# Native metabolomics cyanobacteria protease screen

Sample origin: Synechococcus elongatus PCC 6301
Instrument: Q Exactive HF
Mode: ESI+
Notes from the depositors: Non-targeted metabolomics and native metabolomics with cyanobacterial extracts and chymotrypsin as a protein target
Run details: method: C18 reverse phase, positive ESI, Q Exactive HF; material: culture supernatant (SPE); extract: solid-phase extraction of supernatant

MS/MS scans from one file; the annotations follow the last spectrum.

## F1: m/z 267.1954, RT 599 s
55.055 = 2549 [C4H7+]
67.055 = 9810 [C5H7+]
69.071 = 1877 [C5H9+ (loss of C11H18O3)]
79.055 = 2155 [C6H7+ (loss of C10H20O3)]
81.070 = 10000 [C6H9+ (loss of C10H18O3)]
91.055 = 3372 [C7H7+ (loss of C9H20O3)]
93.070 = 2722 [C7H9+ (loss of C9H18O3)]
95.086 = 2959 [C7H11+ (loss of C9H16O3)]
101.060 = 3284 [C5H9O2+ (loss of C11H18O)]
105.070 = 2325 [C8H9+ (loss of C8H18O3)]
107.086 = 2313 [C8H11+ (loss of C8H16O3)]
109.101 = 1656 [C8H13+ (loss of C8H14O3)]
111.044 = 2007 [C6H7O2+ (loss of C10H20O)]
119.086 = 4006 [C9H11+ (loss of C7H16O3)]
121.101 = 2307 [C9H13+ (loss of C7H14O3)]
123.117 = 2527 [C9H15+ (loss of C7H12O3)]
133.101 = 5098 [C10H13+ (loss of C6H14O3)]
135.117 = 1418 [C10H15+ (loss of C6H12O3)]
147.117 = 3289 [C11H15+ (loss of C5H12O3)]
151.112 = 1465 [C10H15O+ (loss of C6H12O2)]
203.179 = 2472 [C15H23+ (loss of CH2O2 + H2O)]
231.174 = 1495
## F2: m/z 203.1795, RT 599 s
67.055 = 1462 [C5H7+ (loss of C10H16)]
69.070 = 842 [C5H9+ (loss of C10H14)]
79.055 = 1395 [C6H7+ (loss of C9H16)]
81.070 = 1285 [C6H9+ (loss of C9H14)]
91.055 = 2637 [C7H7+ (loss of C8H16)]
93.070 = 1169 [C7H9+ (loss of C8H14)]
95.086 = 2810 [C7H11+ (loss of C8H12)]
105.070 = 2162 [C8H9+ (loss of C7H14)]
107.086 = 2114 [C8H11+ (loss of C7H12)]
109.102 = 1644 [C8H13+ (loss of C7H10)]
119.086 = 3362 [C9H11+ (loss of C6H12)]
121.101 = 2289 [C9H13+ (loss of C6H10)]
123.117 = 599 [C9H15+ (loss of C6H8)]
133.101 = 4067 [C10H13+ (loss of C5H10)]
147.117 = 4043 [C11H15+ (loss of C4H8)]
161.133 = 1953 [C12H17+ (loss of C3H6)]
175.149 = 774 [C13H19+ (loss of C2H4)]
185.131 = 629
203.179 = 10000 [precursor]
## F3: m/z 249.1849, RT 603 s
67.055 = 1599 [C5H7+ (loss of C11H18O2)]
69.071 = 2177 [C5H9+ (loss of C11H16O2)]
71.013 = 1280 [C3H3O2+ (loss of C13H22)]
81.070 = 1775 [C6H9+ (loss of C10H16O2)]
93.070 = 2441 [C7H9+ (loss of C9H16O2)]
95.086 = 2720 [C7H11+ (loss of C9H14O2)]
105.070 = 1346 [C8H9+ (loss of C8H16O2)]
107.086 = 1575 [C8H11+ (loss of C8H14O2)]
113.024 = 4177
119.086 = 2277 [C9H11+ (loss of C7H14O2)]
121.101 = 4463 [C9H13+ (loss of C7H12O2)]
123.117 = 2681 [C9H15+ (loss of C7H10O2)]
131.086 = 1189 [C10H11+ (loss of C6H14O2)]
133.101 = 2368 [C10H13+ (loss of C6H12O2)]
147.117 = 5168 [C11H15+ (loss of C5H10O2)]
161.133 = 1393 [C12H17+ (loss of C4H8O2)]
179.070 = 5628
189.127 = 2014 [C13H17O+ (loss of C3H8O)]
193.086 = 1334
207.138 = 10000 [C13H19O2+ (loss of C3H6)]
231.137 = 1989
249.184 = 3474 [precursor]
## F4: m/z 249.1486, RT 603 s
69.070 = 1085 [C5H9+ (loss of C10H12O3)]
71.013 = 764 [C3H3O2+ (loss of C12H18O)]
81.070 = 889 [C6H9+ (loss of C9H12O3)]
93.070 = 757 [C7H9+ (loss of C8H12O3)]
95.086 = 1198 [C7H11+ (loss of C8H10O3)]
105.070 = 521 [C8H9+ (loss of C7H12O3)]
107.086 = 533 [C8H11+ (loss of C7H10O3)]
113.024 = 2153 [C5H5O3+ (loss of C10H16)]
119.086 = 966 [C9H11+ (loss of C6H10O3)]
121.101 = 2103 [C9H13+ (loss of C6H8O3)]
123.117 = 911 [C9H15+ (loss of C6H6O3)]
133.101 = 693 [C10H13+ (loss of C5H8O3)]
145.101 = 511 [C11H13+ (loss of C4H8O3)]
147.117 = 2307 [C11H15+ (loss of C4H6O3)]
161.133 = 602 [C12H17+ (loss of C3H4O3)]
171.117 = 595 [C13H15+ (loss of C2H6O3)]
179.070 = 2367 [C10H11O3+ (loss of C5H10)]
189.127 = 936 [C13H17O+ (loss of C2H4O2)]
193.086 = 593 [C11H13O3+ (loss of C4H8)]
207.138 = 5112 [C13H19O2+ (loss of C2H2O)]
231.138 = 1020 [C15H19O2+ (loss of H2O)]
249.149 = 10000 [precursor]
## F5: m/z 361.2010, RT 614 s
69.070 = 721 [C5H9+]
81.070 = 605 [C6H9+]
95.050 = 448 [C6H7O+]
99.044 = 999 [C5H7O2+]
121.065 = 600 [C8H9O+]
127.039 = 10000 [C6H7O3+]
131.086 = 771 [C10H11+]
139.114 = 519
149.060 = 654 [C9H9O2+]
157.013 = 969 [C6H5O5+]
227.106 = 637 [C15H15O2+ (loss of C6H14O3)]
234.162 = 432
269.154 = 754 [C18H21O2+ (loss of C3H8O3)]
273.113 = 1002 [C16H17O4+ (loss of C5H12O)]
303.338 = 471
303.789 = 475
329.172 = 986
336.816 = 429
361.198 = 2625 [precursor]
## F6: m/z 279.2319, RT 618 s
55.055 = 1401 [C4H7+]
57.071 = 1641 [C4H9+]
67.055 = 8721 [C5H7+]
69.070 = 2815 [C5H9+]
79.055 = 1775 [C6H7+]
81.070 = 10000 [C6H9+ (loss of C12H22O2)]
83.086 = 1658 [C6H11+ (loss of C12H20O2)]
85.102 = 3462 [C6H13+ (loss of C12H18O2)]
91.055 = 1124 [C7H7+ (loss of C11H24O2)]
93.070 = 2173 [C7H9+ (loss of C11H22O2)]
95.086 = 9033 [C7H11+ (loss of C11H20O2)]
107.086 = 2411 [C8H11+ (loss of C10H20O2)]
109.101 = 4338 [C8H13+ (loss of C10H18O2)]
113.096 = 4055 [C7H13O+ (loss of C11H18O)]
121.101 = 1925 [C9H13+ (loss of C9H18O2)]
123.117 = 2073 [C9H15+ (loss of C9H16O2)]
133.101 = 1721 [C10H13+ (loss of C8H18O2)]
135.117 = 2416 [C10H15+ (loss of C8H16O2)]
137.133 = 1111 [C10H17+ (loss of C8H14O2)]
149.132 = 1304 [C11H17+ (loss of C7H14O2)]
219.056 = 794
279.232 = 2942 [precursor]
## F7: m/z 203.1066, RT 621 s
82.987 = 538
92.030 = 431
95.049 = 590 [C6H7O+ (loss of C7H8O)]
105.070 = 934 [C8H9+ (loss of C5H6O2)]
107.086 = 667 [C8H11+ (loss of C5H4O2)]
121.065 = 515 [C8H9O+ (loss of C5H6O)]
133.101 = 688 [C10H13+ (loss of C3H2O2)]
147.081 = 540 [C10H11O+ (loss of C3H4O)]
147.117 = 606 [C11H15+ (loss of C2O2)]
157.101 = 584 [C12H13+ (loss of CH2O2)]
160.086 = 468
161.096 = 6196 [C11H13O+ (loss of C2H2O)]
174.067 = 1036 [C11H10O2+•]
175.076 = 1115 [C11H11O2+ (loss of C2H4)]
175.112 = 1741 [C12H15O+ (loss of CO)]
179.048 = 518
185.096 = 2620 [C13H13O+ (loss of H2O)]
185.133 = 945
203.107 = 10000 [precursor]
## F8: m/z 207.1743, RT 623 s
67.055 = 3169 [C5H7+ (loss of C9H16O)]
69.071 = 1494 [C5H9+ (loss of C9H14O)]
79.055 = 1190 [C6H7+ (loss of C8H16O)]
81.071 = 4072 [C6H9+ (loss of C8H14O)]
85.065 = 1395 [C5H9O+ (loss of C9H14)]
91.055 = 1382 [C7H7+ (loss of C7H16O)]
93.070 = 3274 [C7H9+ (loss of C7H14O)]
95.086 = 4126 [C7H11+ (loss of C7H12O)]
105.070 = 2007 [C8H9+ (loss of C6H14O)]
107.086 = 2888 [C8H11+ (loss of C6H12O)]
109.101 = 4219 [C8H13+ (loss of C6H10O)]
119.086 = 3647 [C9H11+ (loss of C5H12O)]
121.101 = 2131 [C9H13+ (loss of C5H10O)]
123.117 = 2286 [C9H15+ (loss of C5H8O)]
133.101 = 4810 [C10H13+ (loss of C4H10O)]
135.117 = 1283 [C10H15+ (loss of C4H8O)]
147.117 = 2734 [C11H15+ (loss of C3H8O)]
149.132 = 1835 [C11H17+ (loss of C3H6O)]
161.133 = 1443 [C12H17+ (loss of C2H6O)]
163.148 = 1707 [C12H19+ (loss of C2H4O)]
189.164 = 10000 [C14H21+ (loss of H2O)]
207.174 = 8452 [precursor]
## F9: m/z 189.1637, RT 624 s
56.053 = 359
67.055 = 585 [C5H7+ (loss of C9H14)]
69.070 = 604 [C5H9+ (loss of C9H12)]
79.055 = 582 [C6H7+ (loss of C8H14)]
81.070 = 1677 [C6H9+ (loss of C8H12)]
91.054 = 2013 [C7H7+ (loss of C7H14)]
93.070 = 957 [C7H9+ (loss of C7H12)]
95.086 = 2499 [C7H11+ (loss of C7H10)]
105.070 = 3027 [C8H9+ (loss of C6H12)]
107.086 = 2057 [C8H11+ (loss of C6H10)]
109.101 = 493 [C8H13+ (loss of C6H8)]
119.086 = 3691 [C9H11+ (loss of C5H10)]
121.101 = 1166 [C9H13+ (loss of C5H8)]
127.930 = 321
133.101 = 6162 [C10H13+ (loss of C4H8)]
147.117 = 3137 [C11H15+ (loss of C3H6)]
150.045 = 938
161.132 = 1497 [C12H17+ (loss of C2H4)]
164.932 = 343
167.056 = 748
168.056 = 2346
189.164 = 10000 [precursor]
## F10: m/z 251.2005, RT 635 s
55.055 = 1384 [C4H7+ (loss of C12H20O2)]
57.071 = 4153 [C4H9+ (loss of C12H18O2)]
67.055 = 6597 [C5H7+ (loss of C11H20O2)]
69.070 = 1877 [C5H9+ (loss of C11H18O2)]
79.055 = 1727 [C6H7+ (loss of C10H20O2)]
81.070 = 7920 [C6H9+ (loss of C10H18O2)]
83.086 = 1189 [C6H11+ (loss of C10H16O2)]
85.065 = 918 [C5H9O+ (loss of C11H18O)]
85.102 = 10000 [C6H13+ (loss of C10H14O2)]
93.070 = 2922 [C7H9+ (loss of C9H18O2)]
95.086 = 7495 [C7H11+ (loss of C9H16O2)]
107.086 = 2026 [C8H11+ (loss of C8H16O2)]
109.102 = 4509 [C8H13+ (loss of C8H14O2)]
113.096 = 9556 [C7H13O+ (loss of C9H14O)]
121.101 = 3857 [C9H13+ (loss of C7H14O2)]
123.081 = 1096 [C8H11O+ (loss of C8H16O)]
123.117 = 2783 [C9H15+ (loss of C7H12O2)]
135.117 = 2031 [C10H15+ (loss of C6H12O2)]
139.112 = 922
215.179 = 932 [C16H23+ (loss of 2 H2O)]
233.190 = 1827 [C16H25O+ (loss of H2O)]
251.201 = 4036 [precursor]
## F11: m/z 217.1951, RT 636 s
57.071 = 740 [C4H9+ (loss of C12H16)]
67.055 = 1881 [C5H7+ (loss of C11H18)]
69.070 = 745 [C5H9+ (loss of C11H16)]
79.055 = 1581 [C6H7+ (loss of C10H18)]
81.070 = 1775 [C6H9+ (loss of C10H16)]
91.055 = 2451 [C7H7+ (loss of C9H18)]
93.070 = 1793 [C7H9+ (loss of C9H16)]
95.086 = 2803 [C7H11+ (loss of C9H14)]
98.060 = 895
105.070 = 2952 [C8H9+ (loss of C8H16)]
107.086 = 1338 [C8H11+ (loss of C8H14)]
109.102 = 1295 [C8H13+ (loss of C8H12)]
119.086 = 3184 [C9H11+ (loss of C7H14)]
121.101 = 2969 [C9H13+ (loss of C7H12)]
123.117 = 1161 [C9H15+ (loss of C7H10)]
133.101 = 5410 [C10H13+ (loss of C6H12)]
135.117 = 2233 [C10H15+ (loss of C6H10)]
147.117 = 4036 [C11H15+ (loss of C5H10)]
155.070 = 1030
161.132 = 3640 [C12H17+ (loss of C4H8)]
175.148 = 1710 [C13H19+ (loss of C3H6)]
217.195 = 10000 [precursor]
## F12: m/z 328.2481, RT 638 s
60.045 = 1332 [C2H6NO+]
67.055 = 523 [C5H7+]
69.071 = 925 [C5H9+]
81.070 = 580 [C6H9+]
93.070 = 679 [C7H9+]
95.086 = 736 [C7H11+]
107.086 = 786 [C8H11+]
109.102 = 750 [C8H13+]
114.128 = 10000 [C7H16N+]
121.102 = 1014 [C9H13+]
135.117 = 945 [C10H15+ (loss of C8H19NO4)]
139.111 = 1061 [C9H15O+ (loss of C9H19NO3)]
149.133 = 462 [C11H17+ (loss of C7H17NO4)]
154.123 = 520 [C9H16NO+ (loss of C9H18O3)]
156.139 = 1725 [C9H18NO+ (loss of C9H16O3)]
205.196 = 830 [C15H25+ (loss of C3H9NO4)]
233.190 = 1208 [C16H25O+ (loss of C2H9NO3)]
250.217 = 1251 [C16H28NO+ (loss of C2H6O3)]
251.202 = 460 [C16H27O2+ (loss of C2H7NO2)]
268.227 = 4885 [C16H30NO2+ (loss of C2H4O2)]
310.238 = 690 [C18H32NO3+ (loss of H2O)]
328.247 = 2126 [precursor]
## F13: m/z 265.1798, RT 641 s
55.018 = 1060 [C3H3O+]
55.055 = 742 [C4H7+]
67.055 = 1786 [C5H7+ (loss of C11H18O3)]
79.055 = 3315 [C6H7+ (loss of C10H18O3)]
81.070 = 1295 [C6H9+ (loss of C10H16O3)]
83.050 = 1289 [C5H7O+ (loss of C11H18O2)]
85.029 = 753 [C4H5O2+ (loss of C12H20O)]
93.070 = 778 [C7H9+ (loss of C9H16O3)]
95.086 = 1107 [C7H11+ (loss of C9H14O3)]
99.044 = 709 [C5H7O2+ (loss of C11H18O)]
107.086 = 1021 [C8H11+ (loss of C8H14O3)]
109.102 = 739 [C8H13+ (loss of C8H12O3)]
111.044 = 10000 [C6H7O2+ (loss of C10H18O)]
121.101 = 1312 [C9H13+ (loss of C7H12O3)]
125.096 = 2208 [C8H13O+ (loss of C8H12O2)]
131.085 = 975 [C10H11+ (loss of C6H14O3)]
163.112 = 789 [C11H15O+ (loss of C5H10O2)]
181.123 = 1613 [C11H17O2+ (loss of C5H8O)]
201.163 = 1150
219.174 = 2954 [C15H23O+ (loss of CH2O2)]
247.169 = 1311 [C16H23O2+ (loss of H2O)]
265.179 = 1479 [precursor]
## F14: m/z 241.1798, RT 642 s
55.055 = 378
57.034 = 486 [C3H5O+ (loss of C11H20O2)]
57.071 = 1857 [C4H9+ (loss of C10H16O3)]
67.055 = 482 [C5H7+ (loss of C9H18O3)]
69.071 = 349
71.050 = 314
85.065 = 1794 [C5H9O+ (loss of C9H16O2)]
95.086 = 1580 [C7H11+ (loss of C7H14O3)]
113.096 = 4353 [C7H13O+ (loss of C7H12O2)]
121.101 = 1036 [C9H13+ (loss of C5H12O3)]
127.076 = 10000 [C7H11O2+ (loss of C7H14O)]
195.174 = 1366 [C13H23O+ (loss of CH2O2)]
## F15: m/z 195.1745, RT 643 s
57.034 = 1255 [C3H5O+ (loss of C10H18)]
57.071 = 2070 [C4H9+ (loss of C9H14O)]
67.055 = 1136 [C5H7+ (loss of C8H16O)]
69.071 = 571 [C5H9+ (loss of C8H14O)]
71.050 = 771 [C4H7O+ (loss of C9H16)]
81.070 = 367
85.065 = 1846 [C5H9O+ (loss of C8H14)]
93.070 = 599 [C7H9+ (loss of C6H14O)]
95.086 = 4258 [C7H11+ (loss of C6H12O)]
97.065 = 350
107.086 = 405 [C8H11+ (loss of C5H12O)]
109.101 = 544 [C8H13+ (loss of C5H10O)]
113.096 = 10000 [C7H13O+ (loss of C6H10)]
121.101 = 665 [C9H13+ (loss of C4H10O)]
195.174 = 1724 [precursor]
## F16: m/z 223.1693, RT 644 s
55.019 = 4912 [C3H3O+ (loss of C11H20O)]
55.055 = 1165 [C4H7+ (loss of C10H16O2)]
57.071 = 3325 [C4H9+ (loss of C10H14O2)]
67.055 = 2791 [C5H7+ (loss of C9H16O2)]
69.071 = 2062 [C5H9+ (loss of C9H14O2)]
79.055 = 1873 [C6H7+ (loss of C8H16O2)]
81.070 = 3237 [C6H9+ (loss of C8H14O2)]
85.065 = 3799 [C5H9O+ (loss of C9H14O)]
93.070 = 3640 [C7H9+ (loss of C7H14O2)]
95.086 = 4395 [C7H11+ (loss of C7H12O2)]
97.065 = 10000 [C6H9O+ (loss of C8H14O)]
107.086 = 2788 [C8H11+ (loss of C6H12O2)]
109.101 = 2136 [C8H13+ (loss of C6H10O2)]
113.096 = 897 [C7H13O+ (loss of C7H10O)]
121.101 = 2896 [C9H13+ (loss of C5H10O2)]
125.096 = 1034 [C8H13O+ (loss of C6H10O)]
127.076 = 6318 [C7H11O2+ (loss of C7H12)]
135.117 = 1101 [C10H15+ (loss of C4H8O2)]
163.148 = 1398 [C12H19+ (loss of C2H4O2)]
177.164 = 1426 [C13H21+ (loss of CH2O2)]
205.159 = 1101 [C14H21O+ (loss of H2O)]
223.169 = 3308 [precursor]
## F17: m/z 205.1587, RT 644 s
67.055 = 1639 [C5H7+ (loss of C9H14O)]
79.055 = 2122 [C6H7+ (loss of C8H14O)]
81.070 = 2117 [C6H9+ (loss of C8H12O)]
83.049 = 797 [C5H7O+ (loss of C9H14)]
93.070 = 2844 [C7H9+ (loss of C7H12O)]
95.086 = 2881 [C7H11+ (loss of C7H10O)]
105.070 = 789 [C8H9+ (loss of C6H12O)]
107.086 = 2510 [C8H11+ (loss of C6H10O)]
109.102 = 1165 [C8H13+ (loss of C6H8O)]
119.086 = 928 [C9H11+ (loss of C5H10O)]
121.101 = 4419 [C9H13+ (loss of C5H8O)]
123.081 = 1221 [C8H11O+ (loss of C6H10)]
131.086 = 1650 [C10H11+ (loss of C4H10O)]
135.080 = 1211 [C9H11O+ (loss of C5H10)]
135.117 = 1752 [C10H15+ (loss of C4H6O)]
145.101 = 1329 [C11H13+ (loss of C3H8O)]
149.096 = 2384 [C10H13O+ (loss of C4H8)]
159.117 = 844 [C12H15+ (loss of C2H6O)]
161.132 = 821 [C12H17+ (loss of C2H4O)]
177.164 = 1516 [C13H21+ (loss of CO)]
187.148 = 2942 [C14H19+ (loss of H2O)]
205.159 = 10000 [precursor]
## F18: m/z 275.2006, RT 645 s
71.050 = 1982 [C4H7O+]
85.065 = 1803 [C5H9O+ (loss of C13H18O)]
107.086 = 2020 [C8H11+ (loss of C10H16O2)]
111.081 = 2158 [C7H11O+ (loss of C11H16O)]
119.086 = 2957 [C9H11+ (loss of C9H16O2)]
121.101 = 3596 [C9H13+ (loss of C9H14O2)]
131.086 = 3142 [C10H11+ (loss of C8H16O2)]
133.101 = 3440 [C10H13+ (loss of C8H14O2)]
135.081 = 3513 [C9H11O+ (loss of C9H16O)]
145.101 = 3218 [C11H13+ (loss of C7H14O2)]
157.101 = 3679 [C12H13+ (loss of C6H14O2)]
159.117 = 5508 [C12H15+ (loss of C6H12O2)]
171.117 = 1686 [C13H15+ (loss of C5H12O2)]
173.133 = 10000 [C13H17+ (loss of C5H10O2)]
177.127 = 1680 [C12H17O+ (loss of C6H10O)]
183.117 = 2098
191.143 = 3071 [C13H19O+ (loss of C5H8O)]
199.149 = 2646 [C15H19+ (loss of C3H8O2)]
201.127 = 1720
217.160 = 2666 [C15H21O+ (loss of C3H6O)]
257.189 = 3013
275.200 = 3821 [precursor]
## F19: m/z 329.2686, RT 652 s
55.055 = 2888 [C4H7+]
57.071 = 3142 [C4H9+]
67.055 = 5288 [C5H7+]
69.071 = 6606 [C5H9+]
71.086 = 2000 [C5H11+]
79.055 = 2144 [C6H7+]
81.070 = 7905 [C6H9+]
83.086 = 5884 [C6H11+]
93.070 = 4128 [C7H9+]
95.086 = 5840 [C7H11+]
97.065 = 3386 [C6H9O+]
97.102 = 4497 [C7H13+]
107.086 = 4565 [C8H11+]
109.102 = 3374 [C8H13+]
111.117 = 1451 [C8H15+]
121.101 = 10000 [C9H13+]
123.117 = 2245 [C9H15+]
135.117 = 7627 [C10H15+ (loss of C9H22O4)]
137.132 = 1885 [C10H17+ (loss of C9H20O4)]
149.133 = 3210 [C11H17+ (loss of C8H20O4)]
219.211 = 5122 [C16H27+ (loss of C3H10O4)]
237.220 = 2242
## F20: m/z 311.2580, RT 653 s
55.055 = 5200 [C4H7+]
57.034 = 3525 [C3H5O+]
57.071 = 3706 [C4H9+]
67.055 = 3660 [C5H7+]
69.071 = 10000 [C5H9+]
71.086 = 1885 [C5H11+]
79.055 = 1493 [C6H7+]
81.070 = 6729 [C6H9+]
83.086 = 6284 [C6H11+]
85.102 = 855 [C6H13+]
93.070 = 3052 [C7H9+]
95.086 = 5737 [C7H11+]
97.065 = 1764 [C6H9O+]
97.102 = 4790 [C7H13+]
107.086 = 2198 [C8H11+]
109.102 = 2253 [C8H13+]
111.081 = 1387 [C7H11O+]
121.101 = 3748 [C9H13+ (loss of C10H22O3)]
123.117 = 1565 [C9H15+ (loss of C10H20O3)]
135.117 = 2168 [C10H15+ (loss of C9H20O3)]
149.133 = 1364 [C11H17+ (loss of C8H18O3)]
311.259 = 5396 [precursor]
## F21: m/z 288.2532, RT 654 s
57.071 = 612 [C4H9+]
70.066 = 1407 [C4H8N+]
88.076 = 5601 [C4H10NO+]
101.923 = 332
106.087 = 10000 [C4H12NO2+ (loss of C12H22O)]
117.862 = 317
124.011 = 359
199.957 = 359
227.200 = 2328
## F22: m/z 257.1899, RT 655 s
69.070 = 1934 [C5H9+ (loss of C13H16O)]
95.086 = 1582 [C7H11+ (loss of C11H14O)]
97.065 = 1281 [C6H9O+ (loss of C12H16)]
109.102 = 1294 [C8H13+ (loss of C10H12O)]
119.086 = 1163 [C9H11+ (loss of C9H14O)]
121.102 = 2354 [C9H13+ (loss of C9H12O)]
143.086 = 1356 [C11H11+ (loss of C7H14O)]
145.101 = 2761 [C11H13+ (loss of C7H12O)]
157.101 = 3057 [C12H13+ (loss of C6H12O)]
159.117 = 2803 [C12H15+ (loss of C6H10O)]
171.117 = 2205 [C13H15+ (loss of C5H10O)]
173.133 = 2581 [C13H17+ (loss of C5H8O)]
183.117 = 1892 [C14H15+ (loss of C4H10O)]
187.112 = 1459 [C13H15O+ (loss of C5H10)]
197.133 = 1603 [C15H17+ (loss of C3H8O)]
199.148 = 3992 [C15H19+ (loss of C3H6O)]
201.127 = 1945 [C14H17O+ (loss of C4H8)]
213.164 = 2026 [C16H21+ (loss of C2H4O)]
215.179 = 3501 [C16H23+ (loss of C2H2O)]
218.049 = 1774
239.180 = 1685 [C18H23+ (loss of H2O)]
257.190 = 10000 [precursor]
## F23: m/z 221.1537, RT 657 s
69.071 = 423 [C5H9+ (loss of C9H12O2)]
73.047 = 797
85.029 = 608 [C4H5O2+ (loss of C10H16)]
91.058 = 963
95.086 = 332 [C7H11+ (loss of C7H10O2)]
105.070 = 401 [C8H9+ (loss of C6H12O2)]
107.086 = 332 [C8H11+ (loss of C6H10O2)]
119.086 = 720 [C9H11+ (loss of C5H10O2)]
121.101 = 494 [C9H13+ (loss of C5H8O2)]
123.081 = 339 [C8H11O+ (loss of C6H10O)]
133.101 = 1731 [C10H13+ (loss of C4H8O2)]
135.117 = 299 [C10H15+ (loss of C4H6O2)]
145.101 = 373 [C11H13+ (loss of C3H8O2)]
151.075 = 1648 [C9H11O2+ (loss of C5H10)]
161.133 = 4597 [C12H17+ (loss of C2H4O2)]
163.112 = 329 [C11H15O+ (loss of C3H6O)]
165.091 = 449 [C10H13O2+ (loss of C4H8)]
175.148 = 356 [C13H19+ (loss of CH2O2)]
179.143 = 519 [C12H19O+ (loss of C2H2O)]
185.132 = 349 [C14H17+ (loss of 2 H2O)]
203.143 = 518 [C14H19O+ (loss of H2O)]
221.154 = 10000 [precursor]
## F24: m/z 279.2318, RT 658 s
55.055 = 2021 [C4H7+]
57.071 = 3530 [C4H9+]
67.055 = 7324 [C5H7+]
69.071 = 4146 [C5H9+]
79.055 = 2451 [C6H7+]
81.070 = 10000 [C6H9+ (loss of C12H22O2)]
83.086 = 2097 [C6H11+ (loss of C12H20O2)]
85.102 = 5786 [C6H13+ (loss of C12H18O2)]
91.055 = 1929 [C7H7+ (loss of C11H24O2)]
93.070 = 3271 [C7H9+ (loss of C11H22O2)]
95.086 = 9175 [C7H11+ (loss of C11H20O2)]
107.086 = 3020 [C8H11+ (loss of C10H20O2)]
109.102 = 5322 [C8H13+ (loss of C10H18O2)]
113.096 = 5249 [C7H13O+ (loss of C11H18O)]
121.101 = 2549 [C9H13+ (loss of C9H18O2)]
123.117 = 1726 [C9H15+ (loss of C9H16O2)]
133.101 = 2893 [C10H13+ (loss of C8H18O2)]
135.117 = 2671 [C10H15+ (loss of C8H16O2)]
149.133 = 1331 [C11H17+ (loss of C7H14O2)]
217.881 = 1598
261.222 = 1569 [C18H29O+ (loss of H2O)]
279.232 = 5737 [precursor]
## F25: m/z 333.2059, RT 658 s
67.055 = 1088 [C5H7+]
69.070 = 584 [C5H9+]
70.048 = 446
71.050 = 762 [C4H7O+]
81.070 = 882 [C6H9+]
85.065 = 591 [C5H9O+]
93.070 = 578 [C7H9+]
107.086 = 664 [C8H11+]
109.102 = 10000 [C8H13+]
119.086 = 455 [C9H11+]
127.112 = 1116 [C8H15O+]
149.096 = 533 [C10H13O+ (loss of C10H16O3)]
161.096 = 682 [C11H13O+ (loss of C9H16O3)]
224.283 = 619
269.191 = 606 [C19H25O+ (loss of CH2O2 + H2O)]
333.204 = 1384 [precursor]

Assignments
F1 (267.1954): The ion is C16H27O3+.
F2 (203.1795): The ion is C15H23+. May be an in-source fragment of F1.
F3 (249.1849): The ion is C16H25O2+.
F4 (249.1486): The ion is C15H21O3+.
F5 (361.2010): The ion is C21H29O5+.
F6 (279.2319): The ion is C18H31O2+. Class: Fatty Acyls.
F7 (203.1066): The ion is C13H15O2+.
F8 (207.1743): The ion is C14H23O+.
F9 (189.1637): The ion is C14H21+.
Ranked candidates for C14H22O [M+H-H2O]+: C=C(C)C1CCC2(C)CCC(O)C=C2C1 0.07 | CC1(O)CCC2C=CCC3C(C21)C3(C)C (in silico) 0.03 | CC1=CC2(C=CC(C)O2)C(C(C)C)CC1 0.03 | none of these 0.87
F10 (251.2005): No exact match. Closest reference: 8-hydroxy-8-(3-octyloxiran-2-yl)octanoic acid, CCCCCCCCC1OC1C(O)CCCCCCC(=O)O ([M+H-2H2O]+ 279.2319), shifted by -28.0313 (-C2H4). That gives C16H27O2+. Treat the relationship as a lead only.
F11 (217.1951): The ion is C16H25+.
F12 (328.2481): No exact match. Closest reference: 8-hydroxy-8-(3-octyloxiran-2-yl)octanoic acid, CCCCCCCCC1OC1C(O)CCCCCCC(=O)O ([M+CH3CN+H]+ 356.2795), shifted by -28.0313 (-C2H4). Formula C16H30O4, [M+CH3CN+H]+. The formula is firmer than the structure.
F13 (265.1798): The ion is C16H25O3+.
F14 (241.1798): The ion is C14H25O3+. Class: Organooxygen compounds.
F15 (195.1745): The ion is C13H23O+.
F16 (223.1693): The ion is C14H23O2+.
F17 (205.1587): The ion is C14H21O+.
Ranked candidates for C14H20O [M+H]+: tetradeca-2,4,6,8-tetraenal, CCCCCC=CC=CC=CC=CC=O 0.08 | none of these 0.92
F18 (275.2006): The ion is C18H27O2+. Class: Prenol lipids.
F19 (329.2686): [M+H]+ of MG 16:1, C19H36O4.
F20 (311.2580): The ion is C19H35O3+. Class: Glycerolipids.
F21 (288.2532): Lauryl diethanolamide, C16H33NO3, [M+H]+, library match (level 2). SMILES C(=O)(CCCCCCCCCCC)N(CCO)CCO The spectrum does not place double bonds or branches. Compound class: Lipids and lipid-like molecules > Fatty Acyls.
F22 (257.1899): The ion is C18H25O+. Class: Prenol lipids.
F23 (221.1537): The ion is C14H21O2+.
F24 (279.2318): The ion is C18H31O2+. Class: Fatty Acyls.
F25 (333.2059): The ion is C20H29O4+.
